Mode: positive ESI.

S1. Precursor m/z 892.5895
pk 341.3049 37
pk 615.5314 1000 [C40H71O4+]
pk 833.5834 39
pk 834.5948 173
pk 875.5632 127 [C46H84O13P+ (NH3 lost)]
pk 892.5935 166 [C46H87NO13P+ precursor]
Result: [M+NH4]+ of PI 37:3, C46H83O13P (rule-based lipid annotation). Only the total of carbons and double bonds is known. Observed at 6.2 min.

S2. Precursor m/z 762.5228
pk 577.5182 1000 [C37H69O4+ (C3H8NO6P lost)]
pk 621.4870 164
pk 762.5272 768 [C40H77NO10P+ precursor]
Result: PS 34:1, C40H76NO10P, [M+H]+; phosphatidylserine by its class-specific fragments. Observed at 5.9 min.

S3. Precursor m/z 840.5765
pk 184.0737 28
pk 337.2767 23
pk 339.2902 1000 [C21H39O3+]
pk 363.2906 37
pk 365.3044 24
pk 387.2895 644 [C25H39O3+]
pk 651.5358 40
pk 781.5513 28
pk 782.5579 252
pk 787.5262 37
pk 805.5372 139 [C46H78O9P+ (H2O + NH3 lost)]
pk 823.5477 403 [C46H80O10P+ (NH3 lost)]
pk 840.5755 607 [C46H83NO10P+ precursor]
Result: Ion C46H83NO10P+, likely [M+NH4]+ of C46H79O10P; structure open. Class: Glycerophospholipids. Observed at 5.6 min.

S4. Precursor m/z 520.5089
pk 252.2671 76 [C17H34N+]
pk 256.2630 16
pk 264.2681 782 [C18H34N+]
pk 282.2777 113 [C18H36NO+]
pk 490.4961 28
pk 502.4978 92 [C34H64NO+ (H2O lost)]
pk 520.5081 1000 [C34H66NO2+ precursor]
Result: Ion formula C34H66NO2+; adduct and structure open. Class: Sphingolipids. Observed at 6.8 min.

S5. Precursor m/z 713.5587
pk 184.0766 7
pk 285.2443 9
pk 508.4987 7
pk 530.4876 103
pk 571.4760 29
pk 572.4726 318
pk 654.4850 258 [C35H70NNaO6P+ (C3H9N lost)]
pk 713.5503 1000 [C38H79N2NaO6P+ precursor]
Result: [M+Na]+ of SM 33:0;O2, C38H79N2O6P. Observed at 5.8 min.

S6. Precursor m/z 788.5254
pk 184.0720 33
pk 603.5331 493 [C39H71O4+ (C6H4NO4P lost)]
pk 647.5015 938 [C43H67O4+ (C2H8NO4P lost)]
pk 730.5360 198
pk 788.5264 1000 [C45H75NO8P+ precursor]
Result: Level 3: PE 40:8 | C45H74NO8P | [M+H]+. Observed at 5.9 min.

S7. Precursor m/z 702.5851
pk 256.2622 36 [C16H34NO+]
pk 266.2857 29
pk 284.2944 72 [C18H38NO+]
pk 302.3051 26
pk 504.5114 31 [C34H66NO+ (C6H14O7 lost)]
pk 522.5247 749 [C34H68NO2+ (C6H12O6 lost)]
pk 540.5350 1000 [C34H70NO3+ (C6H10O5 lost)]
pk 702.5881 523 [C40H80NO8+ precursor]
Result: Tentative: HexCer 34:0;O2 (C40H79NO8, [M+H]+). Class: hexosylceramide. Observed at 6.4 min.

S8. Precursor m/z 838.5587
pk 339.2897 1000 [C21H39O3+]
pk 385.2741 701 [C25H37O3+]
pk 649.5200 39
pk 785.5099 24
pk 803.5192 130 [C46H76O9P+ (H2O + NH3 lost)]
pk 821.5346 347 [C46H78O10P+ (NH3 lost)]
pk 838.5606 425 [C46H81NO10P+ precursor]
Result: Tentative composition C46H81NO10P+. Observed at 5.2 min.

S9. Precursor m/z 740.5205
pk 311.2581 34
pk 313.2738 156 [C19H37O3+]
pk 330.2801 20
pk 339.2899 29
pk 599.5016 1000 [C39H67O4+ (C2H8NO4P lost)]
pk 740.5208 346 [C41H75NO8P+ precursor]
Result: [M+H]+ of PE 36:4, C41H74NO8P (rule-based lipid annotation). Sum composition; the individual chains are not resolved. Observed at 6.3 min.

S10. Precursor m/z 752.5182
pk 146.9814 17 [C2H5NaO4P+]
pk 184.0722 10
pk 439.2193 6
pk 547.4695 37
pk 569.4531 120
pk 693.4465 169 [C37H67NaO8P+ (C3H9N lost)]
pk 694.5299 14
pk 750.1145 6
pk 752.5188 1000 [C40H76NNaO8P+ precursor]
Result: Ion C40H76NNaO8P+, likely [M+Na]+ of C40H76NO8P; structure open. Class: Glycerophospholipids. Observed at 5.5 min.

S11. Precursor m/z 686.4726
pk 149.0230 52 [C8H5O3+]
pk 184.0727 40
pk 279.1591 62 [C16H23O4+]
pk 311.2585 23
pk 391.2848 149 [C24H39O4+]
pk 545.4562 1000 [C35H61O4+ (C2H8NO4P lost)]
pk 686.4818 1000 [C37H69NO8P+ precursor]
Result: PE 32:3, C37H68NO8P, [M+H]+; phosphatidylethanolamine by its class-specific fragments. Observed at 5.5 min.

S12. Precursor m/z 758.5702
pk 86.0981 14
pk 125.0002 31 [C2H6O4P+]
pk 166.0630 7
pk 184.0729 295 [C5H15NO4P+]
pk 184.8568 21
pk 184.9620 17
pk 185.0662 15
pk 185.1680 16
pk 494.3235 9
pk 496.3397 8
pk 522.3547 11
pk 575.5022 9
pk 756.1490 60
pk 758.5657 1000 [C42H81NO8P+ precursor]
Result: PC 34:2, C42H80NO8P, [M+H]+; phosphatidylcholine by its class-specific fragments. Observed at 6.3 min.

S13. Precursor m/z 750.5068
pk 146.9823 10 [C2H5NaO4P+]
pk 184.0724 34
pk 545.4552 16
pk 567.4349 136
pk 691.4255 134 [C37H65NaO8P+ (C3H9N lost)]
pk 692.5202 65
pk 704.5153 5
pk 705.5365 9
pk 750.5062 1000 [C40H74NNaO8P+ precursor]
Result: Ion C40H74NNaO8P+, likely [M+Na]+ of C40H74NO8P; structure open. Class: Glycerophospholipids. Observed at 5.4 min.

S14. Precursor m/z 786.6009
pk 86.0974 10 [C5H12N+]
pk 124.9997 22 [C2H6O4P+]
pk 184.0721 189 [C5H15NO4P+]
pk 184.8566 17
pk 184.9636 11
pk 185.0652 16
pk 185.1677 12
pk 504.3440 14 [C26H51NO6P+]
pk 522.3546 24 [C26H53NO7P+]
pk 603.5338 7
pk 784.0904 57
pk 786.5968 1000 [C44H85NO8P+ precursor]
Result: Level 3: PC 36:2 | C44H84NO8P | [M+H]+. Observed at 6.7 min.

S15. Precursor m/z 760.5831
pk 86.0984 14
pk 125.0004 32 [C2H6O4P+]
pk 166.0630 7
pk 184.0734 252 [C5H15NO4P+]
pk 184.8567 15
pk 185.0658 25
pk 185.1693 17
pk 478.3303 9
pk 496.3408 24 [C24H51NO7P+]
pk 504.3453 11 [C26H51NO6P+]
pk 522.3563 11 [C26H53NO7P+]
pk 577.5184 12 [C37H69O4+ (C5H14NO4P lost)]
pk 758.1613 80
pk 760.5834 1000 [C42H83NO8P+ precursor]
Result: PC 34:1, C42H82NO8P, [M+H]+; phosphatidylcholine by its class-specific fragments. Observed at 6.6 min.

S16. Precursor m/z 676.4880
pk 184.0738 143 [C5H15NO4P+]
pk 311.2701 22
pk 361.2712 32
pk 535.4693 1000 [C34H63O4+ (C2H8NO4P lost)]
pk 641.5238 97
pk 659.5412 49
Result: Ion formula C36H71NO8P+; adduct and structure open. Class: Glycerophospholipids. Observed at 5.9 min.

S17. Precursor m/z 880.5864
pk 184.0752 41 [C12H10NO+]
pk 603.5353 1000 [C39H71O4+]
pk 863.5626 141 [C45H84O13P+ (NH3 lost)]
pk 880.5892 482 [C45H87NO13P+ precursor]
Result: Ion C45H87NO13P+, likely [M+NH4]+ of C45H83O13P; structure open. Observed at 6.0 min.

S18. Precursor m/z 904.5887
pk 341.3060 48 [C21H41O3+]
pk 627.5330 1000 [C41H71O4+]
pk 887.5629 167 [C47H84O13P+ (NH3 lost)]
pk 904.5897 159 [C47H87NO13P+ precursor]
Result: Ion C47H87NO13P+, likely [M+NH4]+ of C47H83O13P; structure open. Class: Glycerophospholipids. Observed at 6.0 min.

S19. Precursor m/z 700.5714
pk 252.2680 34
pk 264.2683 386 [C18H34N+]
pk 282.2753 45
pk 502.4962 147 [C34H64NO+ (C6H14O7 lost)]
pk 520.5078 498 [C34H66NO2+ (C6H12O6 lost)]
pk 538.5153 72 [C34H68NO3+ (C6H10O5 lost)]
pk 682.5600 1000 [C40H76NO7+ (H2O lost)]
pk 700.5685 427 [C40H78NO8+ precursor]
Result: [M+H]+ of HexCer 18:1;O2/16:0, C40H77NO8 (rule-based lipid annotation). Observed at 6.2 min.

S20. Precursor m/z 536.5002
pk 236.2368 36
pk 250.2531 41 [C17H32N+]
pk 262.2528 557 [C18H32N+]
pk 264.2692 43 [C18H34N+]
pk 280.2627 69 [C18H34NO+]
pk 488.4854 22
pk 500.4817 93 [C34H62NO+ (2 H2O lost)]
pk 518.4926 1000 [C34H64NO2+ (H2O lost)]
pk 536.5013 213 [C34H66NO3+ precursor]
Result: Ion C34H66NO3+, likely [M+H]+ of C34H65NO3; structure open. Class: Sphingolipids. Observed at 6.4 min.

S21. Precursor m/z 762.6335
pk 86.0976 31
pk 124.9992 75 [C2H6O4P+]
pk 184.0719 1000 [C5H15NO4P+]
pk 185.0748 570
pk 186.0765 338 [C8H12NO4+]
pk 497.3416 22
pk 498.3448 20
pk 760.1566 133
Result: [M+H]+ of PC O-35:0, C43H88NO7P (rule-based lipid annotation). Observed at 6.7 min.

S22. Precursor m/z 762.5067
pk 184.0726 34
pk 577.5141 21
pk 621.4872 1000 [C41H65O4+ (C2H8NO4P lost)]
pk 704.5775 169
pk 762.5075 807 [C43H73NO8P+ precursor]
Result: [M+H]+ of PE 38:7, C43H72NO8P (rule-based lipid annotation). Sum composition; the individual chains are not resolved. Observed at 5.8 min.

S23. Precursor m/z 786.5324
pk 184.0729 32
pk 601.5184 924 [C39H69O4+ (C3H8NO6P lost)]
pk 645.4826 188 [C36H70O7P+ (C6H7NO3 lost)]
pk 728.5269 35
pk 786.5257 1000 [C42H77NO10P+ precursor]
Result: Ion formula C42H77NO10P+; adduct and structure open. Class: Glycerophospholipids. Observed at 5.6 min.

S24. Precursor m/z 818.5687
pk 184.0735 151 [C5H15NO4P+]
pk 339.2900 138 [C21H39O3+]
pk 365.3058 140 [C23H41O3+]
pk 629.5500 8 [C41H73O4+ (C6H8NO4P lost)]
pk 731.5438 6
pk 783.5579 16
pk 801.5610 70 [C47H80NO7P+•]
pk 815.9547 5
pk 818.5716 1000 [C47H81NO8P+ precursor]
Result: The ion is best explained as C47H81NO8P+. Observed at 5.9 min.

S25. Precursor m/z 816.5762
pk 184.0727 109 [C5H15NO4P+]
pk 337.2708 65 [C21H37O3+]
pk 339.2881 1000 [C21H39O3+]
pk 363.2888 785 [C23H39O3+]
pk 365.3042 81 [C23H41O3+]
pk 600.5045 240
pk 627.5327 117 [C41H71O4+ (C3H12NO6P lost)]
pk 731.5451 45
pk 756.4860 58
pk 757.5565 64
pk 758.5596 464
pk 763.5273 52 [C44H76O8P+ (2 H2O + NH3 lost)]
pk 781.5354 142 [C44H78O9P+ (H2O + NH3 lost)]
pk 799.5442 527 [C44H80O10P+ (NH3 lost)]
Result: Ion C44H83NO10P+, likely [M+NH4]+ of C44H79O10P; structure open. Class: Glycerophospholipids. Observed at 5.7 min.

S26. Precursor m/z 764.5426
pk 184.0730 60 [C5H15NO4P+]
pk 311.2583 852 [C19H35O3+]
pk 313.2720 44 [C19H37O3+]
pk 337.2730 26
pk 339.2899 1000 [C21H39O3+]
pk 575.5029 60 [C37H67O4+ (C3H12NO6P lost)]
pk 623.5002 50 [C34H72O7P+ (C6H7NO3 lost)]
pk 711.4912 37
pk 729.5103 131 [C40H74O9P+ (H2O + NH3 lost)]
pk 747.5189 484 [C40H76O10P+ (NH3 lost)]
pk 764.5442 984 [C40H79NO10P+ precursor]
Result: Tentative composition C40H79NO10P+. Observed at 5.2 min.

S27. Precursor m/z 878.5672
pk 184.0733 109 [C5H15NO4P+]
pk 601.5201 328 [C39H69O4+]
pk 861.5499 58 [C45H82O13P+ (NH3 lost)]
pk 878.5712 1000 [C45H85NO13P+ precursor]
Result: Ion formula C45H85NO13P+; adduct and structure open. Class: Glycerophospholipids. Observed at 5.6 min.

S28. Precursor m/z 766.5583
pk 184.0733 22
pk 339.2858 36
pk 340.2903 22
pk 577.5170 802 [C37H69O4+ (C3H12NO6P lost)]
pk 583.4681 59
pk 623.5054 66
pk 624.5107 132 [C37H71NO4P+ (C3H10O6 lost)]
pk 625.5114 1000 [C34H74O7P+ (C6H7NO3 lost)]
pk 707.4621 62
pk 749.5248 48
pk 749.5578 25
Result: Fragments are those of a phosphatidylglycerol (or its isomer BMP). Mass fits PG 34:1, C40H77O10P, as [M+NH4]+. Observed at 6.0 min.

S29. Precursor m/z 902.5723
pk 339.2888 45 [C21H39O3+]
pk 603.5315 40
pk 625.5179 1000
pk 885.5469 187 [C47H82O13P+ (NH3 lost)]
pk 902.5716 274 [C47H85NO13P+ precursor]
Result: Ion C47H85NO13P+, likely [M+NH4]+ of C47H81O13P; structure open. Class: Glycerophospholipids. Observed at 5.5 min.

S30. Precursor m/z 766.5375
pk 203.1798 46 [C15H23+]
pk 265.2530 38
pk 269.2267 34
pk 330.2799 58 [C22H36NO+]
pk 339.2886 224 [C21H39O3+]
pk 361.2745 34
pk 393.3005 33
pk 625.5160 1000
pk 626.5643 46
pk 626.9612 56
pk 627.1573 69
pk 627.3496 37
pk 627.5327 55 [C41H71O4+ (C2H6NO4P lost)]
pk 766.5358 352 [C43H77NO8P+ precursor]
Result: PE 38:5, C43H76NO8P, [M+H]+; phosphatidylethanolamine by its class-specific fragments. Observed at 6.4 min.

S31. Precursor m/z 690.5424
pk 184.0730 229 [C5H15NO4P+]
pk 313.2619 5
pk 547.4744 8
pk 548.4797 21 [C31H67NO4P+ (C7H10O3 lost)]
pk 549.4818 120
pk 690.5437 1000 [C38H77NO7P+ precursor]
Result: Level 3: PC O-30:1 | C38H76NO7P | [M+H]+. Observed at 5.8 min.

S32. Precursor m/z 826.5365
pk 184.0743 17 [C12H10NO+]
pk 621.4893 15
pk 627.5304 5
pk 643.4692 128
pk 767.4574 139 [C43H69NaO8P+ (C3H9N lost)]
pk 768.5527 6
pk 808.5798 29
pk 826.5381 1000 [C46H78NNaO8P+ precursor]
Result: Ion C46H78NNaO8P+, likely [M+Na]+ of C46H78NO8P; structure open. Class: Glycerophospholipids. Observed at 5.6 min.

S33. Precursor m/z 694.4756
pk 184.0729 257 [C5H15NO4P+]
pk 185.0772 102
pk 186.0758 73
pk 210.2199 16
pk 223.2046 12
pk 308.1978 162 [C14H31NO4P+]
pk 387.2882 455 [C25H39O3+]
pk 407.2578 10
pk 510.2948 34 [C27H45NO6P+ (C12H24O lost)]
pk 553.4659 97
pk 579.5338 164
pk 676.4531 12
pk 676.4872 18
pk 694.4785 1000 [C39H69NO7P+ precursor]
Result: Precursor ion composition C39H69NO7P+; no structure assigned. Observed at 5.7 min.

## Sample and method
Organism: Homo sapiens
Sample: treatment: oleic acid 200 uM; material: cultured hepatoma cells; genotype: empty vector control; strain: HuH-7 Lok; medium: delipidated serum DMEM; time: 24 h; method: positive mode QTOF lipidomics
Title: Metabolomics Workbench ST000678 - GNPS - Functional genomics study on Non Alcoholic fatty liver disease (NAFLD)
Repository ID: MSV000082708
